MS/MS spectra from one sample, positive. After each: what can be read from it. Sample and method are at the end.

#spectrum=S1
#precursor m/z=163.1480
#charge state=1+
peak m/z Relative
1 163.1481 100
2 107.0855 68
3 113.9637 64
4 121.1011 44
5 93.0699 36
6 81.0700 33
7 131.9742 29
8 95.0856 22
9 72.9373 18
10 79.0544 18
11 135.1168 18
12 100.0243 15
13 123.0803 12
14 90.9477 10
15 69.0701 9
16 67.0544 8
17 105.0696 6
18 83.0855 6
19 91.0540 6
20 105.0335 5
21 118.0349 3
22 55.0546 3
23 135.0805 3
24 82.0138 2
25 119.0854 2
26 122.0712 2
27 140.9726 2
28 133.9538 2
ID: Fragment formulas: 121.1011 C9H13+, 107.0855 C8H11+, 93.0699 C7H9+, 81.0700 C6H9+. Ion formula C12H19+; adduct and structure open. May be an in-source fragment. It comes off at 7.0 min.

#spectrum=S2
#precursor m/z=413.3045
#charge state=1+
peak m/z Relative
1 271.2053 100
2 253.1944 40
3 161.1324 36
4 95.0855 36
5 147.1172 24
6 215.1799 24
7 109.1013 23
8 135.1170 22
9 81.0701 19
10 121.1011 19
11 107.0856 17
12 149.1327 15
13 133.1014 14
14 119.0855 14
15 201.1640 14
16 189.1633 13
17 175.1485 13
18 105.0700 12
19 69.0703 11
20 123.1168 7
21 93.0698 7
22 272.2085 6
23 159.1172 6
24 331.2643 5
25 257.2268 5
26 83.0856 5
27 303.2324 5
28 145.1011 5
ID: Peaks explained: 271.2053 C19H27O+, 253.1944 C19H25+. Ion formula C27H41O3+; adduct and structure open. It comes off at 7.0 min.

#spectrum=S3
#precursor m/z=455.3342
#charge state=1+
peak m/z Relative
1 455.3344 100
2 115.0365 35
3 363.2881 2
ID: Likely formula C24H48O6 ([M+Na]+, ion C24H48NaO6+). It comes off at 7.0 min.

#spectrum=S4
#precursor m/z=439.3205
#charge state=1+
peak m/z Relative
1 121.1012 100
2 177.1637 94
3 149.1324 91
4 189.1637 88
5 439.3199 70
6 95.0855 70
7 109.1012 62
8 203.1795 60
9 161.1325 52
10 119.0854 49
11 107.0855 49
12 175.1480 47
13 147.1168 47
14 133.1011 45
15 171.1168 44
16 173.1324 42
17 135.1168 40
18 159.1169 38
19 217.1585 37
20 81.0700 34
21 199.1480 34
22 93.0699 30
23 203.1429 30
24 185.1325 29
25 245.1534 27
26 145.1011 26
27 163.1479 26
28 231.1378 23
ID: Assigned ions: 189.1637 C14H21+, 149.1324 C11H17+, 121.1012 C9H13+. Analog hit: a known compound | CC(=CCCC(C)C1CCC2(C)C3=CCC4C(C)(C)C(=O)CCC4(C)C3CCC12C)C(=O)O | [M+H]+ | delta -16.0313 | -CH4. Ion C29H43O3+, neutral C29H42O3. Treat the relationship as a lead only. It comes off at 7.0 min.

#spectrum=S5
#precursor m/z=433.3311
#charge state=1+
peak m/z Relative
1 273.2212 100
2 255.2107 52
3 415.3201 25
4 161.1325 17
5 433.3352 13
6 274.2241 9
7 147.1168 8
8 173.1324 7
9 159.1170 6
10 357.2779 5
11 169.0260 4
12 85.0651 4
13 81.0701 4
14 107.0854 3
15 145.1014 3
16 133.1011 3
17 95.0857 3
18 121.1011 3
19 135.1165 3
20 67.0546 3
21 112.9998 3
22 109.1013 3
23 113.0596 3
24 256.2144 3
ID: Ion formula C27H45O4+; adduct and structure open. It comes off at 7.0 min.

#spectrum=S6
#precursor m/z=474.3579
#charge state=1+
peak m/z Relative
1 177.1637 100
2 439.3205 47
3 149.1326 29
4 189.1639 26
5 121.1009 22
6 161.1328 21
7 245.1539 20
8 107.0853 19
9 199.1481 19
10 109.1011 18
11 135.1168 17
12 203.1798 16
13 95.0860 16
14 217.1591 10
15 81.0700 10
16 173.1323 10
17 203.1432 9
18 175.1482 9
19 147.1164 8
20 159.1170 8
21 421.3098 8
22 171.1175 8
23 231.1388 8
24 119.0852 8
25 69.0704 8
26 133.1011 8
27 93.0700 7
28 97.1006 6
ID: Ion formula C29H48NO4+; adduct and structure open. It comes off at 7.0 min.

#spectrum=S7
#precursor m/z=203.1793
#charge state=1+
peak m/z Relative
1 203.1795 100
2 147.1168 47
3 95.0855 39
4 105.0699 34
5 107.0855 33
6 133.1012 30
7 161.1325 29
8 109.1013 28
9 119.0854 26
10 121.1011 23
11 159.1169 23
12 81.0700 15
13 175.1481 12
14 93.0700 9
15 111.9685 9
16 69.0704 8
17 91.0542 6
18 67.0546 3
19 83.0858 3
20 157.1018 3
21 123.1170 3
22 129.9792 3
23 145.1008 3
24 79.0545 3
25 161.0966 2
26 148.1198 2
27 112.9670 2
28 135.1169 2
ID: Ion formula C15H23+; adduct and structure open. It comes off at 7.0 min.

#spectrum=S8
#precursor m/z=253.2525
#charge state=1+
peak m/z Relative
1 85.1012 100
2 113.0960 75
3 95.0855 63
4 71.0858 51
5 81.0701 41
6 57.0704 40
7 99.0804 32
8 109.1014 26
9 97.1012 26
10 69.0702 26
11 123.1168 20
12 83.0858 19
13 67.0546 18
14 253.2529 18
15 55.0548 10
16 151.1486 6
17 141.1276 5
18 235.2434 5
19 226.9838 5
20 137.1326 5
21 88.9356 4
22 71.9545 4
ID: Fragment formulas: 113.0960 C7H13O+, 95.0855 C7H11+, 85.1012 C6H13+, 71.0858 C5H11+. Ion formula C17H33O+; adduct and structure open. It comes off at 7.1 min.

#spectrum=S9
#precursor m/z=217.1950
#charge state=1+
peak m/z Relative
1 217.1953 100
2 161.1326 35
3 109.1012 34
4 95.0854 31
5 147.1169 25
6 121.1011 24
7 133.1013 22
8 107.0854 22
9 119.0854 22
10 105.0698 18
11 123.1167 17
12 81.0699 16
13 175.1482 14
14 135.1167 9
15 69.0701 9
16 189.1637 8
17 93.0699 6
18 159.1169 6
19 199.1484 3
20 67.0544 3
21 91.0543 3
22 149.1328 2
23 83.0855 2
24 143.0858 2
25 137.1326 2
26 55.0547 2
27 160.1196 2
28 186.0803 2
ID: Ion formula C16H25+; adduct and structure open. It comes off at 7.1 min.

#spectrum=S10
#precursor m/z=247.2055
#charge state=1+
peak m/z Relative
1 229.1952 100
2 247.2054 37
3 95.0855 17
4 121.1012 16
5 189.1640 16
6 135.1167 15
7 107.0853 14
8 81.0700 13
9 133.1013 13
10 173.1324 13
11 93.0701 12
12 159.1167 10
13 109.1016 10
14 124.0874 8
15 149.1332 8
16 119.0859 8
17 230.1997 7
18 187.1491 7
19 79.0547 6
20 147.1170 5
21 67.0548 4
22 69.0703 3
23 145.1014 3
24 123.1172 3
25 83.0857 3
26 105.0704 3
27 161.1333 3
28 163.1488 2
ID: Ion formula C17H27O+; adduct and structure open. It comes off at 7.1 min.
Chance of each structure for C17H26O [M+H]+: 13% CC(=O)CC1(C)C2CC3(CC=C2C)C(C)CCC13 | 3% CCC=CCC=CCC=CCC=CCCC(C)=O (in silico) | 84% not listed

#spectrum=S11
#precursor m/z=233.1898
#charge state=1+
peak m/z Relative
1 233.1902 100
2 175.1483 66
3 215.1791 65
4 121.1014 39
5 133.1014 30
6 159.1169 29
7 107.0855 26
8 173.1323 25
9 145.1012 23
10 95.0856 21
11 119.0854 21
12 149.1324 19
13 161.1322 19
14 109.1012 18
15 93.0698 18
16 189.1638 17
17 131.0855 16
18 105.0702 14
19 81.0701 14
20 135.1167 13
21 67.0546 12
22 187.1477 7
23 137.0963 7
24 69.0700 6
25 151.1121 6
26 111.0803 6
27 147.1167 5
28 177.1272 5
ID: Assigned ions: 215.1791 C16H23+, 175.1483 C13H19+, 121.1014 C9H13+. Ion formula C16H25O+; adduct and structure open. It comes off at 7.1 min.

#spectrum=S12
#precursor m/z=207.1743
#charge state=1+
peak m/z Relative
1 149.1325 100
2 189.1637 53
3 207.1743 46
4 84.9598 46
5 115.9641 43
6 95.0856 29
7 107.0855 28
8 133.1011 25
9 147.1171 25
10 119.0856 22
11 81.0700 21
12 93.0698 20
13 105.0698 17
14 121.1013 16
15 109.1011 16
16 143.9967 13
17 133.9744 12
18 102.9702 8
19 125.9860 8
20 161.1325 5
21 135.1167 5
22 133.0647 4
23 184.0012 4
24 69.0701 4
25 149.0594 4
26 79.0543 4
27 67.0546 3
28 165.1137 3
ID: Ion formula C14H23O+; adduct and structure open. It comes off at 7.1 min.

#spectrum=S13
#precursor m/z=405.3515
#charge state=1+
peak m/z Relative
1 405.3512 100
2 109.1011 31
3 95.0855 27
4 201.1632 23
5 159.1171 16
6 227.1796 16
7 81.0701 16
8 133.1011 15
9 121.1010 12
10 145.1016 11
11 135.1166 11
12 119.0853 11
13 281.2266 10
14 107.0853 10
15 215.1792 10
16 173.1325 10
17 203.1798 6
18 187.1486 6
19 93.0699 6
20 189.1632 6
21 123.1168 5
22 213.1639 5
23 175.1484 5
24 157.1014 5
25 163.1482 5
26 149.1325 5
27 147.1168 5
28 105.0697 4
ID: Assigned ions: 201.1632 C15H21+, 159.1171 C12H15+, 109.1011 C8H13+, 95.0855 C7H11+. Ion formula C30H45+; adduct and structure open. It comes off at 7.1 min.

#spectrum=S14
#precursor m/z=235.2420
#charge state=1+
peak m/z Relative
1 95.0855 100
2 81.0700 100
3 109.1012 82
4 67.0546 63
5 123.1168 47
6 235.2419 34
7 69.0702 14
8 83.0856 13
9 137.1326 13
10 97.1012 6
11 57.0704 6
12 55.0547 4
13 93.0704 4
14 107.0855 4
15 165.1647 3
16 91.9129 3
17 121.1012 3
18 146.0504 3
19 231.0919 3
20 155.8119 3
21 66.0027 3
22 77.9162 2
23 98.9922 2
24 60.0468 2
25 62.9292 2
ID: Main product ions: 123.1168 C9H15+, 109.1012 C8H13+, 95.0855 C7H11+, 81.0700 C6H9+, 69.0702 C5H9+, 67.0546 C5H7+. Ion formula C17H31+; adduct and structure open. It comes off at 7.2 min.
Chance of each structure: 9% heptadeca-8,10-dien-7-ol, CCCCCCC=CC=CC(O)CCCCCC as [M+H-H2O]+ | 9% heptadeca-9,11-dien-8-ol, CCCCCC=CC=CC(O)CCCCCCC as [M+H-H2O]+ | 9% heptadeca-7,9-dien-6-ol, CCCCCCCC=CC=CC(O)CCCCC as [M+H-H2O]+ | 8% 3Z,6Z,9Z-Heptadecatriene, CCC=CCC=CCC=CCCCCCCC as [M+H]+ | 65% not listed

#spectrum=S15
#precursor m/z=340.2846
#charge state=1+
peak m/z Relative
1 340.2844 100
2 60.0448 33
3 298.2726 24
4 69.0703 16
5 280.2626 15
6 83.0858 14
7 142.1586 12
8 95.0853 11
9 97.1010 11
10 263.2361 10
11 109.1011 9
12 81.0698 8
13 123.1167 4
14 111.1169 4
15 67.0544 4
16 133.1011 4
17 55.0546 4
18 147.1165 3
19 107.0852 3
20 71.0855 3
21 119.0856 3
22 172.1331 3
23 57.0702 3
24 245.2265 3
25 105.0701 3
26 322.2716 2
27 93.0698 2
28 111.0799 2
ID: Assigned ions: 280.2626 C18H34NO+, 142.1586 C9H20N+, 95.0853 C7H11+, 83.0858 C6H11+, 69.0703 C5H9+, 60.0448 C2H6NO+. Ion formula C20H38NO3+; adduct and structure open. It comes off at 7.2 min.

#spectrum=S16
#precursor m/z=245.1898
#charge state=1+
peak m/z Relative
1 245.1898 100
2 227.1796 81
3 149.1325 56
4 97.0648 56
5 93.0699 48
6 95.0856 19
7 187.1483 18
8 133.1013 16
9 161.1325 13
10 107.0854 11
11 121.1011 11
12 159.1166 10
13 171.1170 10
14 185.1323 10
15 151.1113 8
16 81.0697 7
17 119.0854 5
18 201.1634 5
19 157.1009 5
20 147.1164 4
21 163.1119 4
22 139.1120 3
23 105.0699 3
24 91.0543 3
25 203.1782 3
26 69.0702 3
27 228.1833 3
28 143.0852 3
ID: Ion formula C17H25O+; adduct and structure open. It comes off at 7.3 min.

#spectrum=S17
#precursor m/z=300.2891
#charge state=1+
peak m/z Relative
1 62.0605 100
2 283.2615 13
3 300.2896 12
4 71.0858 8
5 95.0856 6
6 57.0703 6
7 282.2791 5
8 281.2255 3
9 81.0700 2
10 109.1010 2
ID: Putatively Palmitoylethanolamide (C18H37NO2, [M+H]+): CCCCCCCCCCCCCCCC(=O)NCCO The spectrum does not place double bonds or branches. Compound class: Organic acids and derivatives > Carboximidic acids and derivatives. It comes off at 7.3 min.

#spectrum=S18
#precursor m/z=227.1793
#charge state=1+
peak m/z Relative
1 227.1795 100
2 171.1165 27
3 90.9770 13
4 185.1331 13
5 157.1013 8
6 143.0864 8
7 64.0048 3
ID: Ion formula C17H23+; adduct and structure open. It comes off at 7.3 min.

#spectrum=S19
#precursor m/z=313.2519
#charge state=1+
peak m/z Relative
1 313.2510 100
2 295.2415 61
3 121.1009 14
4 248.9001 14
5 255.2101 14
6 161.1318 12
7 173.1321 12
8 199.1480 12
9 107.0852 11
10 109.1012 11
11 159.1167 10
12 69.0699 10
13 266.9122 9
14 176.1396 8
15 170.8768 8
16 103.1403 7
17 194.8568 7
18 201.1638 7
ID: Ion formula C22H33O+; adduct and structure open. It comes off at 7.3 min.

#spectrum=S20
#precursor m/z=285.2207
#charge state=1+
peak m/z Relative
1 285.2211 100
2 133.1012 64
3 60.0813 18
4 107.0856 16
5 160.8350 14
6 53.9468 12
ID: Fragments: 133.1012 C10H13+, 107.0856 C8H11+. Ion formula C20H29O+; adduct and structure open. It comes off at 7.3 min.
Chance of each structure for C20H28O [M+H]+: 9% C=C(C)CCC=CCC(=O)C=CCCC=CC1C=CCC1 | 6% C=CC(C)=CC=CC(C)=CC=C1C(C)=CC(O)CC1(C)C | 5% CC(C)c1ccc(CC2(O)CC3CC2C2CCCC32)cc1 | 80% not listed

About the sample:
Organism: Mus musculus
Instrument: Q Exactive
Latitude and longitude as deposited: 42.06 N, 87.67 W
Treatment: MV
Time: necropsy
Material: stool
Sleep: sleep deprivation
Extract: methanol-water (1:1)
Method: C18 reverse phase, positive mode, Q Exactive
Strain: C57BL/6N
Study: ONR Primary - Stool
Accession: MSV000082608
